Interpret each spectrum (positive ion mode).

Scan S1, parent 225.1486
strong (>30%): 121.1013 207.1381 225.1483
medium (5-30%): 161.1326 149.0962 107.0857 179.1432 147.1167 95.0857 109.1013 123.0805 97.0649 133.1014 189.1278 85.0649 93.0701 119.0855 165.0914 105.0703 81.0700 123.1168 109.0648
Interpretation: Level 3: related to the [M+H]+ ion of 7-methylidene-10-oxo-4-propan-2-ylundec-5-enoic acid, C=C(C=CC(CCC(=O)O)C(C)C)CCC(C)=O, with -C2H4 (-28.0313 Da). Likely C13H20O3, observed as [M+H]+. Treat the relationship as a lead only. Retention time: 6.8 min.
Annotated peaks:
  81.0700 C6H9+
  85.0649 C5H9O+
  93.0701 C7H9+
  95.0857 C7H11+
  97.0649 C6H9O+
  105.0703 C8H9+
  107.0857 C8H11+
  109.0648 C7H9O+
  109.1013 C8H13+
  119.0855 C9H11+
  121.1013 C9H13+
  123.0805 C8H11O+
  133.1014 C10H13+ loss of C3H8O3
  147.1167 C11H15+ loss of C2H6O3
  149.0962 C10H13O+ loss of C3H8O2
  161.1326 C12H17+ loss of CH2O2 + H2O
  165.0914 C10H13O2+ loss of C3H8O
  189.1278 C13H17O+ loss of 2 H2O
  207.1381 C13H19O2+ loss of H2O
  225.1483 C13H21O3+ (precursor)

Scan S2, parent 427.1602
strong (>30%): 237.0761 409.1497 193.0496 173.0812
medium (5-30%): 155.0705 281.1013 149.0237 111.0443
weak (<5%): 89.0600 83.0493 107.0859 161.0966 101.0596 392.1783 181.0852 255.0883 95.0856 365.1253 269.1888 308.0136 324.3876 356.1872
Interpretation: Ion C20H27O10+, likely [M+H]+ of C20H26O10; structure open. Confidence 0.87. Retention time: 6.8 min.
Annotated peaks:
  83.0493 C5H7O+
  89.0600 C4H9O2+
  111.0443 C6H7O2+
  149.0237 C8H5O3+
  155.0705 C8H11O3+
  173.0812 C8H13O4+
  193.0496 C10H9O4+
  237.0761 C12H13O5+
  281.1013 C14H17O6+
  409.1497 C20H25O9+ loss of H2O

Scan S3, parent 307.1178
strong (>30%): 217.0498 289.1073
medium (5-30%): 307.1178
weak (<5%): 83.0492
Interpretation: Ion C16H19O6+, likely [M+H]+ of C16H18O6; structure open. Confidence 0.94. Retention time: 6.8 min.
Annotated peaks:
  217.0498 C12H9O4+ loss of C4H10O2
  289.1073 C16H17O5+ loss of H2O
  307.1178 C16H19O6+ (precursor)

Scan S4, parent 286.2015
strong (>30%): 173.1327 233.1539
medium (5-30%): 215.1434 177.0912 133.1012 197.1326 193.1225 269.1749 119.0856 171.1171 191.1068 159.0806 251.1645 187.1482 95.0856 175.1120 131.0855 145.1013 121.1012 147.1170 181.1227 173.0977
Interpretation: Ion formula C15H28NO4+; adduct and structure open. Confidence 1.00. Retention time: 6.8 min.
Annotated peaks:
  95.0856 C7H11+
  119.0856 C9H11+
  121.1012 C9H13+
  131.0855 C10H11+
  133.1012 C10H13+
  145.1013 C11H13+
  147.1170 C11H15+
  171.1171 C13H15+
  173.1327 C13H17+
  175.1120 C12H15O+
  181.1227 C11H17O2+
  187.1482 C14H19+ loss of CH9NO4
  191.1068 C12H15O2+ loss of C3H13NO2
  193.1225 C12H17O2+ loss of C3H11NO2
  197.1326 C15H17+ loss of H11NO4
  215.1434 C15H19O+ loss of H9NO3
  233.1539 C15H21O2+ loss of 2 H2O + NH3
  251.1645 C15H23O3+ loss of H2O + NH3
  269.1749 C15H25O4+ loss of NH3

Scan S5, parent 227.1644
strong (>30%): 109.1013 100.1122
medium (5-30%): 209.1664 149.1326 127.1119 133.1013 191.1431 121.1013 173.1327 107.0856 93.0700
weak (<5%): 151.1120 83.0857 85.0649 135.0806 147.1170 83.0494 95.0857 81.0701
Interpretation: Ion C13H23O3+, likely [M+H]+ of C13H22O3; structure open. Confidence 0.91. Retention time: 6.8 min.
Annotated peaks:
  83.0857 C6H11+
  85.0649 C5H9O+
  93.0700 C7H9+
  107.0856 C8H11+
  109.1013 C8H13+
  121.1013 C9H13+
  127.1119 C8H15O+
  133.1013 C10H13+ loss of C3H10O3
  149.1326 C11H17+ loss of C2H6O3
  151.1120 C10H15O+ loss of C3H8O2
  173.1327 C13H17+ loss of 3 H2O
  191.1431 C13H19O+ loss of 2 H2O

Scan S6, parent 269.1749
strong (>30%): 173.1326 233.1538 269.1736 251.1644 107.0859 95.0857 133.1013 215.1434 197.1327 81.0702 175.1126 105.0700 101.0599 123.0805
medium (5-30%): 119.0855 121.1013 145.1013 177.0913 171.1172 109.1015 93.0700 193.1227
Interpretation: Ion formula C15H25O4+; adduct and structure open. Confidence 1.00. Retention time: 6.8 min.
Annotated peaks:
  81.0702 C6H9+
  93.0700 C7H9+
  95.0857 C7H11+
  101.0599 C5H9O2+
  105.0700 C8H9+
  107.0859 C8H11+
  109.1015 C8H13+
  119.0855 C9H11+
  121.1013 C9H13+
  123.0805 C8H11O+
  133.1013 C10H13+
  145.1013 C11H13+
  171.1172 C13H15+ loss of C2H10O4
  173.1326 C13H17+ loss of C2H8O4
  175.1126 C12H15O+ loss of C3H10O3
  193.1227 C12H17O2+ loss of C3H8O2
  197.1327 C15H17+ loss of H8O4
  215.1434 C15H19O+ loss of 3 H2O
  233.1538 C15H21O2+ loss of 2 H2O
  251.1644 C15H23O3+ loss of H2O
  269.1736 C15H25O4+ (precursor)

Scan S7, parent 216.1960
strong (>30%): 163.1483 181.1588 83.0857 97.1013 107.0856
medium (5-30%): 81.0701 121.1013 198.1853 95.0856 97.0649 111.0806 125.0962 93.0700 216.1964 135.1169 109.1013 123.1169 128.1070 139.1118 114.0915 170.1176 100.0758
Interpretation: Ion formula C12H26NO2+; adduct and structure open. Confidence 1.00. Retention time: 6.9 min.
Annotated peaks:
  81.0701 C6H9+
  83.0857 C6H11+
  93.0700 C7H9+
  95.0856 C7H11+
  97.0649 C6H9O+
  97.1013 C7H13+
  100.0758 C5H10NO+
  107.0856 C8H11+
  109.1013 C8H13+
  111.0806 C7H11O+
  114.0915 C6H12NO+
  121.1013 C9H13+ loss of C3H13NO2
  123.1169 C9H15+ loss of C3H11NO2
  128.1070 C7H14NO+ loss of C5H12O
  135.1169 C10H15+ loss of C2H11NO2
  139.1118 C9H15O+ loss of C3H11NO
  163.1483 C12H19+ loss of 2 H2O + NH3
  181.1588 C12H21O+ loss of H2O + NH3
  198.1853 C12H24NO+ loss of H2O
  216.1964 C12H26NO2+ (precursor)

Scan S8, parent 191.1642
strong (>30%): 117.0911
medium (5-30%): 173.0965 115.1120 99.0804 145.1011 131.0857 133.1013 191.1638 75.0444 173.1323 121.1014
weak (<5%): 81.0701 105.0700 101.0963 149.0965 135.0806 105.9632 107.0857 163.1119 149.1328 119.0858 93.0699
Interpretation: Ion C10H23O3+, likely [M+H]+ of C10H22O3; structure open. Confidence 0.94. Retention time: 6.9 min.
Annotated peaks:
  75.0444 C3H7O2+
  81.0701 C6H9+
  99.0804 C6H11O+ loss of C4H12O2
  101.0963 C6H13O+ loss of C4H10O2
  115.1120 C7H15O+ loss of C3H8O2
  117.0911 C6H13O2+ loss of C4H10O
  121.1014 C9H13+ loss of CH10O3
  191.1638 C10H23O3+ (precursor)

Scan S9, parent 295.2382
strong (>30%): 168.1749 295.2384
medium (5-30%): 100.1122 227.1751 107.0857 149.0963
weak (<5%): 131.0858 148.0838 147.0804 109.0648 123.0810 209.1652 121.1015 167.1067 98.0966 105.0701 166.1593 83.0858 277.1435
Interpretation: Ion formula C17H31N2O2+; adduct and structure open. Confidence 0.97. Retention time: 6.9 min.
Annotated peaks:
  100.1122 C6H14N+
  107.0857 C8H11+
  149.0963 C10H13O+
  168.1749 C11H22N+
  227.1751 C12H23N2O2+ loss of C5H8
  295.2384 C17H31N2O2+ (precursor)

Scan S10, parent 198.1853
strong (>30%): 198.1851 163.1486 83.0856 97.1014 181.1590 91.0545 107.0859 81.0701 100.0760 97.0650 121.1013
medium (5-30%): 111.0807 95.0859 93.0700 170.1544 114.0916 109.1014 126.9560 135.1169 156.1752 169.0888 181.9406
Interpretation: Ion formula C12H24NO+; adduct and structure open. Confidence 1.00. Co-elutes with S7, which gives this ion as a fragment: possibly formed in the source. Retention time: 6.9 min.
Annotated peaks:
  81.0701 C6H9+
  83.0856 C6H11+
  91.0545 C7H7+
  93.0700 C7H9+
  95.0859 C7H11+
  97.0650 C6H9O+
  97.1014 C7H13+
  100.0760 C5H10NO+ loss of C7H14
  107.0859 C8H11+ loss of C4H13NO
  109.1014 C8H13+ loss of C4H11NO
  111.0807 C7H11O+ loss of C5H13N
  114.0916 C6H12NO+ loss of C6H12
  121.1013 C9H13+ loss of C3H11NO
  135.1169 C10H15+ loss of C2H9NO
  156.1752 C10H22N+ loss of C2H2O
  163.1486 C12H19+ loss of H2O + NH3
  170.1544 C10H20NO+ loss of C2H4
  181.1590 C12H21O+ loss of NH3
  198.1851 C12H24NO+ (precursor)

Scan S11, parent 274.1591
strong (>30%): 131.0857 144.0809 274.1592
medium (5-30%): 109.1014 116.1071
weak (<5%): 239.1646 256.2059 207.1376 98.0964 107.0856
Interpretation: Ion C20H20N+, likely [M+H]+ of C20H19N; structure open. Confidence 0.93. Retention time: 6.9 min.
Annotated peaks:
  109.1014 C8H13+
  131.0857 C10H11+
  144.0809 C10H10N+
  274.1592 C20H20N+ (precursor)

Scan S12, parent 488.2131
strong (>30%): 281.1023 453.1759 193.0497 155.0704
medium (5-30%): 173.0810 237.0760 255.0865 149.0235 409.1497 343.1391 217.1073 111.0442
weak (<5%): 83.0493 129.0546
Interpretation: Ion C22H34NO11+, likely [M+NH4]+ of C22H30O11; structure open. Confidence 0.75. Retention time: 6.9 min.
Annotated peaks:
  111.0442 C6H7O2+
  149.0235 C8H5O3+
  155.0704 C8H11O3+
  173.0810 C8H13O4+
  193.0497 C10H9O4+
  217.1073 C10H17O5+
  237.0760 C12H13O5+
  255.0865 C12H15O6+
  281.1023 C14H17O6+
  343.1391 C16H23O8+
  409.1497 C20H25O9+ loss of C2H9NO2
  453.1759 C22H29O10+ loss of H2O + NH3

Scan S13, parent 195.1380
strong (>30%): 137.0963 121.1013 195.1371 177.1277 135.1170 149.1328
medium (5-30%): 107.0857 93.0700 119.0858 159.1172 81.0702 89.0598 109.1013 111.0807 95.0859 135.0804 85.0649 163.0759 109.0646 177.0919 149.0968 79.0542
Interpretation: Ion formula C12H19O2+; adduct and structure open. Confidence 1.00. Retention time: 6.9 min.
Annotated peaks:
  79.0542 C6H7+
  81.0702 C6H9+
  85.0649 C5H9O+
  93.0700 C7H9+
  95.0859 C7H11+
  107.0857 C8H11+ loss of C4H8O2
  109.0646 C7H9O+ loss of C5H10O
  109.1013 C8H13+ loss of C4H6O2
  111.0807 C7H11O+ loss of C5H8O
  119.0858 C9H11+ loss of C3H8O2
  121.1013 C9H13+ loss of C3H6O2
  135.0804 C9H11O+ loss of C3H8O
  135.1170 C10H15+ loss of C2H4O2
  137.0963 C9H13O+ loss of C3H6O
  149.0968 C10H13O+ loss of C2H6O
  149.1328 C11H17+ loss of CH2O2
  159.1172 C12H15+ loss of 2 H2O
  177.1277 C12H17O+ loss of H2O
  195.1371 C12H19O2+ (precursor)

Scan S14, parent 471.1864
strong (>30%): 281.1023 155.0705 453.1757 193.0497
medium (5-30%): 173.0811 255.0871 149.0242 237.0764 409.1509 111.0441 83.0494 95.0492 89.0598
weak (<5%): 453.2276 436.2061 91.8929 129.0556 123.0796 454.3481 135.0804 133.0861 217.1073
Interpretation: Tentative composition C22H31O11+. Confidence 0.55. Retention time: 6.9 min.
Annotated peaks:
  83.0494 C5H7O+
  89.0598 C4H9O2+
  95.0492 C6H7O+
  111.0441 C6H7O2+
  149.0242 C8H5O3+
  155.0705 C8H11O3+
  173.0811 C8H13O4+
  193.0497 C10H9O4+
  237.0764 C12H13O5+
  255.0871 C12H15O6+
  281.1023 C14H17O6+
  409.1509 C20H25O9+ loss of C2H6O2
  453.1757 C22H29O10+ loss of H2O

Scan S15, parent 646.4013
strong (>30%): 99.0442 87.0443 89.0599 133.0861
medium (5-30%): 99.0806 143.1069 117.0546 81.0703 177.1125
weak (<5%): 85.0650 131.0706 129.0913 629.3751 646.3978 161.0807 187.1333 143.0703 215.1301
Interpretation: Ion C29H60NO14+, likely [M+NH4]+ of C29H56O14; structure open. Class: Carboxylic acids and derivatives. Confidence 0.97. Retention time: 6.9 min.
Possible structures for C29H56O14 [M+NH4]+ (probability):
  C#CCOCCOCCOCCOCCOCCOCCOCCOCCOCCOCCOCCOCCOCCO, p=21%
  none of these, p=79%
Annotated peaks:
  81.0703 C6H9+
  85.0650 C5H9O+
  87.0443 C4H7O2+
  89.0599 C4H9O2+
  99.0442 C5H7O2+
  99.0806 C6H11O+
  117.0546 C5H9O3+
  131.0706 C6H11O3+
  133.0861 C6H13O3+
  143.1069 C8H15O2+
  177.1125 C8H17O4+
  646.3978 C29H60NO14+ (precursor)

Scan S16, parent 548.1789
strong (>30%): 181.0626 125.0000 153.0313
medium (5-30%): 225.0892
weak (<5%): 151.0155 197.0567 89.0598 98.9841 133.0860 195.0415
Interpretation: Not annotated. Retention time: 6.9 min.

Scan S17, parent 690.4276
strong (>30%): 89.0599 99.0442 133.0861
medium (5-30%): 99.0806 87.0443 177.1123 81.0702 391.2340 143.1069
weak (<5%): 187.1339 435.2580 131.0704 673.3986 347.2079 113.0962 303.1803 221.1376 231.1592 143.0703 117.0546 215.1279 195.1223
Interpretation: Ion C31H64NO15+, likely [M+NH4]+ of C31H60O15; structure open. Class: Organooxygen compounds. Confidence 0.98. Retention time: 6.9 min.
Possible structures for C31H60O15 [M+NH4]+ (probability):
  C#CCOCCOCCOCCOCCOCCOCCOCCOCCOCCOCCOCCOCCOCCOCCO, p=19%
  C=CC(=O)OCCOCCOCCOCCOCCOCCOCCOCCOCCOCCOCCOCCOCCOCC, p=6%
  none of these, p=75%
Annotated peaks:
  81.0702 C6H9+
  87.0443 C4H7O2+
  89.0599 C4H9O2+
  99.0442 C5H7O2+
  99.0806 C6H11O+
  131.0704 C6H11O3+
  133.0861 C6H13O3+
  143.1069 C8H15O2+
  177.1123 C8H17O4+
  187.1339 C10H19O3+

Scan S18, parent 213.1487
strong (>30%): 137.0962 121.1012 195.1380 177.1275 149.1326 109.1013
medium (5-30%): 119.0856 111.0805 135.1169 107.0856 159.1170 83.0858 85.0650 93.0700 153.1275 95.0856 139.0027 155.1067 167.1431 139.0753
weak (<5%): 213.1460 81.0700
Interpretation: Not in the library, but it fragments like Loliolide (CC1(C)CC(O)CC2(C)OC(=O)C=C12) offset by +16.0313 = +CH4. Likely C12H20O3, observed as [M+H]+. Treat the relationship as a lead only. Retention time: 7.0 min.
Annotated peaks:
  81.0700 C6H9+
  93.0700 C7H9+
  95.0856 C7H11+
  107.0856 C8H11+
  109.1013 C8H13+
  111.0805 C7H11O+
  119.0856 C9H11+ loss of C3H10O3
  121.1012 C9H13+ loss of C3H8O3
  135.1169 C10H15+ loss of C2H6O3
  137.0962 C9H13O+ loss of C3H8O2
  139.0753 C8H11O2+ loss of C4H10O
  149.1326 C11H17+ loss of CH2O2 + H2O
  153.1275 C10H17O+ loss of C2H4O2
  159.1170 C12H15+ loss of 3 H2O
  167.1431 C11H19O+ loss of CH2O2
  177.1275 C12H17O+ loss of 2 H2O
  195.1380 C12H19O2+ loss of H2O

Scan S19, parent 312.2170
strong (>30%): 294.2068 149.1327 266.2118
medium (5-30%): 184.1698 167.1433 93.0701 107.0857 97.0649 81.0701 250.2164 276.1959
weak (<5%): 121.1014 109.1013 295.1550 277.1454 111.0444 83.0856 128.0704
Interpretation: Ion formula C17H30NO4+; adduct and structure open. Confidence 1.00. Retention time: 7.0 min.
Annotated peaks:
  81.0701 C6H9+
  93.0701 C7H9+
  97.0649 C6H9O+
  107.0857 C8H11+
  121.1014 C9H13+
  149.1327 C11H17+
  167.1433 C11H19O+
  184.1698 C11H22NO+
  250.2164 C16H28NO+ loss of CH2O3
  266.2118 C16H28NO2+ loss of CH2O2
  276.1959 C17H26NO2+ loss of 2 H2O
  294.2068 C17H28NO3+ loss of H2O

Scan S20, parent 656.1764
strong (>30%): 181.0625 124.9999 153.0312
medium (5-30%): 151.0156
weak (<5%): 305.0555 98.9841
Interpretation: No confident match or formula. Retention time: 7.0 min.

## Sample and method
Source given for the study: environmental samples
Instrument: Q Exactive
Run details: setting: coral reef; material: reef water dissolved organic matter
Project: Moorea2021 Diel PearlJam Recharge
MassIVE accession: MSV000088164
